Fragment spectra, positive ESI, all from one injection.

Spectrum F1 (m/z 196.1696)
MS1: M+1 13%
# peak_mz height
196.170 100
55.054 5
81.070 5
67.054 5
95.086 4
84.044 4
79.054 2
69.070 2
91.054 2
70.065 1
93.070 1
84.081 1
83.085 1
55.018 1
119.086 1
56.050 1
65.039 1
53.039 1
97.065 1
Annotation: Ion C12H22NO+, likely [M+H]+ of C12H21NO; structure open. Retention 6.6 min. CE 57.
Structure candidates for C12H21NO [M+H]+, most likely first: 5-[(E)-oct-1-enyl]pyrrolidin-2-one, CCCCCCC=CC1CCC(=O)N1 17% | something else 83%
Peak formulas, by exact mass: 53.039 = C4H5+ | 55.018 = C3H3O+ | 55.054 = C4H7+ | 56.050 = C3H6N+ | 65.039 = C5H5+ | 67.054 = C5H7+ | 69.070 = C5H9+ | 70.065 = C4H8N+ | 79.054 = C6H7+ | 81.070 = C6H9+ | 83.085 = C6H11+ | 84.044 = C4H6NO+ | 84.081 = C5H10N+ | 91.054 = C7H7+ | 93.070 = C7H9+ | 95.086 = C7H11+ | 97.065 = C6H9O+ (loss of C6H13N) | 119.086 = C9H11+ (loss of C3H11NO) | 196.170 = C12H22NO+ (precursor)

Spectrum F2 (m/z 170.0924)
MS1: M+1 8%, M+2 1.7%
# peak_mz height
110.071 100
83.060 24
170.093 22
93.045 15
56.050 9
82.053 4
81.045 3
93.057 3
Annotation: Neutral formula C7H11N3O2 ([M+H]+); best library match Histidine methyl ester, SMILES COC(=O)C(N)Cc1cnc[nH]1. Belongs to Carboxylic acids and derivatives. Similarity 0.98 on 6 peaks. Retention 6.4 min. CE 57.
Peak formulas, by exact mass: 56.050 = C3H6N+ | 81.045 = C4H5N2+ (loss of C3H7NO2) | 83.060 = C4H7N2+ (loss of C3H5NO2) | 93.045 = C5H5N2+ (loss of C2H7NO2) | 110.071 = C5H8N3+ histidine immonium | 170.093 = C7H12N3O2+ (precursor)

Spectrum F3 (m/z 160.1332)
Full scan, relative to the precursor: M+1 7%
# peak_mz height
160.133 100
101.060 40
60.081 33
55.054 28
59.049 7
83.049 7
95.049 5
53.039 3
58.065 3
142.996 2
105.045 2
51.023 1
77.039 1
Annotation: Composition C8H18NO2+; not identified further. Retention 6.6 min. CE 57.
Peak formulas, by exact mass: 53.039 = C4H5+ | 55.054 = C4H7+ | 58.065 = C3H8N+ | 59.049 = C3H7O+ | 60.081 = C3H10N+ | 83.049 = C5H7O+ (loss of C3H11NO) | 101.060 = C5H9O2+ (loss of C3H9N) | 160.133 = C8H18NO2+ (precursor)

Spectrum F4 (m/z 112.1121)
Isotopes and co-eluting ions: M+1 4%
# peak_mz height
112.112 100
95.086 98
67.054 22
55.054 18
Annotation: Composition C7H14N+; not identified further. Retention 6.6 min. CE 57.
Peak formulas, by exact mass: 55.054 = C4H7+ (loss of C3H7N) | 67.054 = C5H7+ (loss of C2H7N) | 95.086 = C7H11+ (loss of NH3) | 112.112 = C7H14N+ (precursor)

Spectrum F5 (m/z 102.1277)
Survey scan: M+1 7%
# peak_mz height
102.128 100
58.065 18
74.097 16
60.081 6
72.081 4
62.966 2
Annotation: Composition C6H16N+; not identified further. Likely class: Organonitrogen compounds. Retention 6.5 min. CE 57.
Peak formulas, by exact mass: 58.065 = C3H8N+ (loss of C3H8) | 60.081 = C3H10N+ (loss of C3H6) | 72.081 = C4H10N+ (loss of C2H6) | 74.097 = C4H12N+ (loss of C2H4) | 102.128 = C6H16N+ (precursor)

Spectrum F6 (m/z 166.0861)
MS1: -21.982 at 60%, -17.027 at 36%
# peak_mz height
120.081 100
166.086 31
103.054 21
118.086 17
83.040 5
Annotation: Composition C9H12NO2+; not identified further. Likely class: Carboxylic acids and derivatives. Possibly formed in the source. Retention 6.6 min. CE 57.
Peak formulas, by exact mass: 103.054 = C8H7+ (loss of CH5NO2) | 120.081 = C8H10N+ (loss of CH2O2) | 166.086 = C9H12NO2+ (precursor)

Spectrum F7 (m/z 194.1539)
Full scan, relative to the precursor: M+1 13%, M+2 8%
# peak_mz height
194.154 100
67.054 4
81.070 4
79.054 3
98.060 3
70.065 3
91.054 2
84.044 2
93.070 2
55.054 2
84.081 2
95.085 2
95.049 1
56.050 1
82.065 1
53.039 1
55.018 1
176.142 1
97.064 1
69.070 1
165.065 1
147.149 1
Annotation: Ion C12H20NO+, likely [M+H]+ of C12H19NO; structure open. Retention 6.4 min. CE 57.
Structure candidates for C12H19NO [M+H]+, most likely first: 1-azatricyclo[7.3.1.05,13]tridecan-2-one, O=C1CCC2CCCC3CCCN1C32 15% | 4-methyl-9-azatricyclo[7.3.0.03,5]dodecan-8-one, CC1C2CCC(=O)N3CCCC3CC12 6% | C=CCC1CCCC(=O)N2CCCC12 5% | something else 74%
Peak formulas, by exact mass: 53.039 = C4H5+ | 55.018 = C3H3O+ | 55.054 = C4H7+ | 56.050 = C3H6N+ | 67.054 = C5H7+ | 69.070 = C5H9+ | 70.065 = C4H8N+ | 79.054 = C6H7+ | 81.070 = C6H9+ | 82.065 = C5H8N+ | 84.044 = C4H6NO+ | 84.081 = C5H10N+ | 91.054 = C7H7+ | 93.070 = C7H9+ | 95.049 = C6H7O+ (loss of C6H13N) | 95.085 = C7H11+ (loss of C5H9NO) | 97.064 = C6H9O+ (loss of C6H11N) | 98.060 = C5H8NO+ (loss of C7H12) | 194.154 = C12H20NO+ (precursor)

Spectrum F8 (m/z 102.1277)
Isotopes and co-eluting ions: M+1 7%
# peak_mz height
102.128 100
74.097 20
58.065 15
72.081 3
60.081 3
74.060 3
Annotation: Composition C6H16N+; not identified further. Likely class: Organonitrogen compounds. Retention 6.6 min. CE 57.
Peak formulas, by exact mass: 58.065 = C3H8N+ (loss of C3H8) | 60.081 = C3H10N+ (loss of C3H6) | 72.081 = C4H10N+ (loss of C2H6) | 74.097 = C4H12N+ (loss of C2H4) | 102.128 = C6H16N+ (precursor)

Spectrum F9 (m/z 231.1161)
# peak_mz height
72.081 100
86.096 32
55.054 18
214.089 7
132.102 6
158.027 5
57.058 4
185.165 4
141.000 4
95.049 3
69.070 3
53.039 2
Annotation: Composition C10H19N2O2S+; not identified further. Retention 6.6 min. CE 57.
Peak formulas, by exact mass: 55.054 = C4H7+ | 72.081 = C4H10N+ | 86.096 = C5H12N+ | 132.102 = C6H14NO2+ (loss of C4H5NS) | 158.027 = C6H8NO2S+ (loss of C4H11N) | 214.089 = C10H16NO2S+ (loss of NH3)

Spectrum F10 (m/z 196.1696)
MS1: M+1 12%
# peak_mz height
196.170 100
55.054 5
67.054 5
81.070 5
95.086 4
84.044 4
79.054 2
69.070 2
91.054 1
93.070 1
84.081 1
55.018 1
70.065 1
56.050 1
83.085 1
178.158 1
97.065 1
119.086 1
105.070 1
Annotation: Ion C12H22NO+, likely [M+H]+ of C12H21NO; structure open. Retention 6.5 min. CE 57.
Structure candidates for C12H21NO [M+H]+, most likely first: 5-[(E)-oct-1-enyl]pyrrolidin-2-one, CCCCCCC=CC1CCC(=O)N1 17% | something else 83%
Peak formulas, by exact mass: 55.018 = C3H3O+ | 55.054 = C4H7+ | 56.050 = C3H6N+ | 67.054 = C5H7+ | 69.070 = C5H9+ | 70.065 = C4H8N+ | 79.054 = C6H7+ | 81.070 = C6H9+ | 83.085 = C6H11+ | 84.044 = C4H6NO+ | 84.081 = C5H10N+ | 91.054 = C7H7+ | 93.070 = C7H9+ | 95.086 = C7H11+ | 97.065 = C6H9O+ (loss of C6H13N) | 105.070 = C8H9+ (loss of C4H13NO) | 119.086 = C9H11+ (loss of C3H11NO) | 178.158 = C12H20N+ (loss of H2O) | 196.170 = C12H22NO+ (precursor)

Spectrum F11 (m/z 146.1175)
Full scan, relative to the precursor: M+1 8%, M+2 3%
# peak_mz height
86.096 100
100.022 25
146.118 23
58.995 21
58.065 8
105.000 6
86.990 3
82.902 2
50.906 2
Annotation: Composition C7H16NO2+; not identified further. Retention 6.6 min. CE 57.
Peak formulas, by exact mass: 58.065 = C3H8N+ (loss of C4H8O2) | 86.096 = C5H12N+ (loss of C2H4O2) | 146.118 = C7H16NO2+ (precursor)

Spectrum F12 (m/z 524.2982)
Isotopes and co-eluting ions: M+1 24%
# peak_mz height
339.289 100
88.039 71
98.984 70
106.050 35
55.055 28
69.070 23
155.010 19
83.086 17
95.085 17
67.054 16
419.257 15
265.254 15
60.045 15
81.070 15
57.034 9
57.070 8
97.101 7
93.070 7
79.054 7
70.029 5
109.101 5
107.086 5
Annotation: [M+H]+ of LPS 18:1, C24H46NO9P. Retention 6.5 min. CE 57.
Peak formulas, by exact mass: 55.055 = C4H7+ | 57.034 = C3H5O+ | 57.070 = C4H9+ | 60.045 = C2H6NO+ | 67.054 = C5H7+ | 69.070 = C5H9+ | 70.029 = C3H4NO+ | 79.054 = C6H7+ | 81.070 = C6H9+ | 83.086 = C6H11+ | 88.039 = C3H6NO2+ | 93.070 = C7H9+ | 95.085 = C7H11+ | 97.101 = C7H13+ | 98.984 = H4O4P+ | 106.050 = C3H8NO3+ | 107.086 = C8H11+ | 109.101 = C8H13+ | 155.010 = C3H8O5P+ | 339.289 = C21H39O3+

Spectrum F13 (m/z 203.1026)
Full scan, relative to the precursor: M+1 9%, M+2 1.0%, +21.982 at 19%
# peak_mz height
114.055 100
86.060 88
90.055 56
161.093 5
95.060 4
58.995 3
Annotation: Ion C8H15N2O4+, likely [M+H]+ of C8H14N2O4; structure open. Likely class: Carboxylic acids and derivatives. Retention 6.5 min. CE 57.
Structure candidates for C8H14N2O4 [M+H]+, most likely first: 2-[[(2S)-2-acetamidopropanoyl]amino]propanoic acid, CC(=O)NC(C)C(=O)NC(C)C(=O)O 51% | something else 49%
Peak formulas, by exact mass: 86.060 = C4H8NO+ | 90.055 = C3H8NO2+ | 95.060 = C5H7N2+ | 114.055 = C5H8NO2+ (loss of C3H7NO2) | 161.093 = C6H13N2O3+ (loss of C2H2O)

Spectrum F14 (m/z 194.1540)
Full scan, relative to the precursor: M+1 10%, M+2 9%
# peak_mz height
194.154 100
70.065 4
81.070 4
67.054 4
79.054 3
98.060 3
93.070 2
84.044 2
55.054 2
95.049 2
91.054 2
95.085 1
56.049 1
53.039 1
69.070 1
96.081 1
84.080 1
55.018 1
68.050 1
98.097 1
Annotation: Ion C12H20NO+, likely [M+H]+ of C12H19NO; structure open. Retention 6.6 min. CE 57.
Structure candidates for C12H19NO [M+H]+, most likely first: 1-azatricyclo[7.3.1.05,13]tridecan-2-one, O=C1CCC2CCCC3CCCN1C32 15% | 4-methyl-9-azatricyclo[7.3.0.03,5]dodecan-8-one, CC1C2CCC(=O)N3CCCC3CC12 6% | C=CCC1CCCC(=O)N2CCCC12 5% | something else 74%
Peak formulas, by exact mass: 53.039 = C4H5+ | 55.018 = C3H3O+ | 55.054 = C4H7+ | 56.049 = C3H6N+ | 67.054 = C5H7+ | 68.050 = C4H6N+ | 69.070 = C5H9+ | 70.065 = C4H8N+ | 79.054 = C6H7+ | 81.070 = C6H9+ | 84.044 = C4H6NO+ | 84.080 = C5H10N+ | 91.054 = C7H7+ | 93.070 = C7H9+ | 95.049 = C6H7O+ (loss of C6H13N) | 95.085 = C7H11+ (loss of C5H9NO) | 96.081 = C6H10N+ (loss of C6H10O) | 98.060 = C5H8NO+ (loss of C7H12) | 98.097 = C6H12N+ (loss of C6H8O) | 194.154 = C12H20NO+ (precursor)

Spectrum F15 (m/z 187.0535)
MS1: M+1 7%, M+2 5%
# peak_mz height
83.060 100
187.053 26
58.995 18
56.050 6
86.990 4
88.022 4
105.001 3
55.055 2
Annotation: Composition C7H11N2O2S+; not identified further. Retention 6.5 min. CE 57.
Structure candidates for C7H10N2O2S [M+H]+, most likely first: CC=C(N)C1=NC(C(=O)O)CS1 41% | O=C(O)C(CS)Nc1ccc[nH]1 (in silico) 5% | something else 54%
Peak formulas, by exact mass: 56.050 = C3H6N+ | 58.995 = C2H3S+ | 83.060 = C4H7N2+ | 187.053 = C7H11N2O2S+ (precursor)

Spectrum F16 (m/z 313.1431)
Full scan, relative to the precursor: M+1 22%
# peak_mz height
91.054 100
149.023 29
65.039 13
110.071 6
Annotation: Composition C19H21O4+; not identified further. Likely class: Benzene and substituted derivatives. Retention 6.6 min. CE 57.
Peak formulas, by exact mass: 65.039 = C5H5+ | 91.054 = C7H7+ | 149.023 = C8H5O3+

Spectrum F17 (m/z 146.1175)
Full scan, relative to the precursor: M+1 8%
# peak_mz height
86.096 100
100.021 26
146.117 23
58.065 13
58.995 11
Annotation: Composition C7H16NO2+; not identified further. Likely class: Carboxylic acids and derivatives. Retention 6.6 min. CE 57.
Peak formulas, by exact mass: 58.065 = C3H8N+ (loss of C4H8O2) | 86.096 = C5H12N+ (loss of C2H4O2) | 146.117 = C7H16NO2+ (precursor)

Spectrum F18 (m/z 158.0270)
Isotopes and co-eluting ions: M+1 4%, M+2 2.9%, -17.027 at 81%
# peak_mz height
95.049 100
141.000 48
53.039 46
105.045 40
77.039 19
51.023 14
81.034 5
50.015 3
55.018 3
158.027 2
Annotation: Neutral formula C6H7NO2S ([M+H]+); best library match Benzenesulfonamide, SMILES N=S(=O)(O)c1ccccc1. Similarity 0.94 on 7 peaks. Retention 6.5 min. CE 57.
Peak formulas, by exact mass: 51.023 = C4H3+ | 53.039 = C4H5+ | 55.018 = C3H3O+ | 77.039 = C6H5+ phenyl | 81.034 = C5H5O+ (loss of CH3NOS) | 95.049 = C6H7O+ (loss of HNOS) | 141.000 = C6H5O2S+ (loss of NH3) | 158.027 = C6H8NO2S+ (precursor)

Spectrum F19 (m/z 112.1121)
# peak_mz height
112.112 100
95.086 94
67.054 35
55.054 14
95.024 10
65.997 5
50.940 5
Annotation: Composition C7H14N+; not identified further. Retention 6.5 min. CE 57.
Peak formulas, by exact mass: 55.054 = C4H7+ (loss of C3H7N) | 67.054 = C5H7+ (loss of C2H7N) | 95.086 = C7H11+ (loss of NH3) | 112.112 = C7H14N+ (precursor)

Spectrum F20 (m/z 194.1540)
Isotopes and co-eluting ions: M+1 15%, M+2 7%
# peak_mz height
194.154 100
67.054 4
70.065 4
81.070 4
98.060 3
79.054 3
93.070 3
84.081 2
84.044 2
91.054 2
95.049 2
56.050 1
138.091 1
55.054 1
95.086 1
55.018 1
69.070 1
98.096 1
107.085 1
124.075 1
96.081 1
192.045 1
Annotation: Ion C12H20NO+, likely [M+H]+ of C12H19NO; structure open. Retention 6.5 min. CE 57.
Structure candidates for C12H19NO [M+H]+, most likely first: 1-azatricyclo[7.3.1.05,13]tridecan-2-one, O=C1CCC2CCCC3CCCN1C32 15% | 4-methyl-9-azatricyclo[7.3.0.03,5]dodecan-8-one, CC1C2CCC(=O)N3CCCC3CC12 6% | C=CCC1CCCC(=O)N2CCCC12 5% | something else 74%
Peak formulas, by exact mass: 55.018 = C3H3O+ | 55.054 = C4H7+ | 56.050 = C3H6N+ | 67.054 = C5H7+ | 69.070 = C5H9+ | 70.065 = C4H8N+ | 79.054 = C6H7+ | 81.070 = C6H9+ | 84.044 = C4H6NO+ | 84.081 = C5H10N+ | 91.054 = C7H7+ | 93.070 = C7H9+ | 95.049 = C6H7O+ (loss of C6H13N) | 95.086 = C7H11+ (loss of C5H9NO) | 96.081 = C6H10N+ (loss of C6H10O) | 98.060 = C5H8NO+ (loss of C7H12) | 98.096 = C6H12N+ (loss of C6H8O) | 107.085 = C8H11+ (loss of C4H9NO) | 124.075 = C7H10NO+ (loss of C5H10) | 138.091 = C8H12NO+ (loss of C4H8) | 194.154 = C12H20NO+ (precursor)

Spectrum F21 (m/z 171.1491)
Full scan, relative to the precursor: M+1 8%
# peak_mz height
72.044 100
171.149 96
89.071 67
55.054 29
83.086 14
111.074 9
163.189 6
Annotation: Ion C9H19N2O+, likely [M+H]+ of C9H18N2O; structure open. Retention 6.5 min. CE 57.
Structure candidates for C9H18N2O [M+H]+, most likely first: 3-Cyclohexyl-1,1-dimethylurea, CN(C)C(=O)NC1CCCCC1 28% | something else 72%
Peak formulas, by exact mass: 55.054 = C4H7+ | 72.044 = C3H6NO+ (loss of C6H13N) | 83.086 = C6H11+ (loss of C3H8N2O) | 89.071 = C3H9N2O+ (loss of C6H10) | 171.149 = C9H19N2O+ (precursor)

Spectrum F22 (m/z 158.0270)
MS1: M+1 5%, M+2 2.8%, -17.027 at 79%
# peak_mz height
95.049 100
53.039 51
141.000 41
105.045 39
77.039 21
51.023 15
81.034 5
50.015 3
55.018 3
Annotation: Neutral formula C6H7NO2S ([M+H]+); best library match Benzenesulfonamide, SMILES N=S(=O)(O)c1ccccc1. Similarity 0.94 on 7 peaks. Retention 6.6 min. CE 57.
Peak formulas, by exact mass: 51.023 = C4H3+ | 53.039 = C4H5+ | 55.018 = C3H3O+ | 77.039 = C6H5+ phenyl | 81.034 = C5H5O+ (loss of CH3NOS) | 95.049 = C6H7O+ (loss of HNOS) | 141.000 = C6H5O2S+ (loss of NH3)

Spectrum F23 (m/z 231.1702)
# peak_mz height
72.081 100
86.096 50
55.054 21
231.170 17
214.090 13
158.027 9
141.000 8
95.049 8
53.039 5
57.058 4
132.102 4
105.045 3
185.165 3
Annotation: Composition C11H23N2O3+; not identified further. Likely class: Carboxylic acids and derivatives. Retention 6.5 min. CE 57.
Peak formulas, by exact mass: 53.039 = C4H5+ | 55.054 = C4H7+ | 72.081 = C4H10N+ | 86.096 = C5H12N+ | 95.049 = C6H7O+ | 231.170 = C11H23N2O3+ (precursor)

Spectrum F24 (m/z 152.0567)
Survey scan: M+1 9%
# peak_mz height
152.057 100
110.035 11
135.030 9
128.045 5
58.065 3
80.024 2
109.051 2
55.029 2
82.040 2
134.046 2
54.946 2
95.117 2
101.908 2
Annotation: Composition C5H6N5O+; not identified further. Likely class: Imidazopyrimidines. Retention 6.6 min. CE 57.
Peak formulas, by exact mass: 55.029 = C2H3N2+ (loss of C3H3N3O) | 80.024 = C3H2N3+ (loss of C2H4N2O) | 82.040 = C3H4N3+ (loss of C2H2N2O) | 109.051 = C4H5N4+ (loss of HNCO) | 110.035 = C4H4N3O+ (loss of CH2N2) | 134.046 = C5H4N5+ (loss of H2O) | 135.030 = C5H3N4O+ (loss of NH3) | 152.057 = C5H6N5O+ (precursor)

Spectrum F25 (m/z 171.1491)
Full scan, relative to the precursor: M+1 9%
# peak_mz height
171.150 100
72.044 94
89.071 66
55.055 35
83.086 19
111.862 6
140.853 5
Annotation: Ion C9H19N2O+, likely [M+H]+ of C9H18N2O; structure open. Retention 6.6 min. CE 57.
Structure candidates for C9H18N2O [M+H]+, most likely first: 3-Cyclohexyl-1,1-dimethylurea, CN(C)C(=O)NC1CCCCC1 28% | something else 72%
Peak formulas, by exact mass: 55.055 = C4H7+ | 72.044 = C3H6NO+ (loss of C6H13N) | 83.086 = C6H11+ (loss of C3H8N2O) | 89.071 = C3H9N2O+ (loss of C6H10) | 171.150 = C9H19N2O+ (precursor)

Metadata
Sample origin: Homo sapiens
Instrument: Thermo Q Exactive HF hybrid Orbitrap
Sample: time: 4 days; strain: A549; material: A549 cells; treatment: mock infection (DMEM only); genotype: Human
Study: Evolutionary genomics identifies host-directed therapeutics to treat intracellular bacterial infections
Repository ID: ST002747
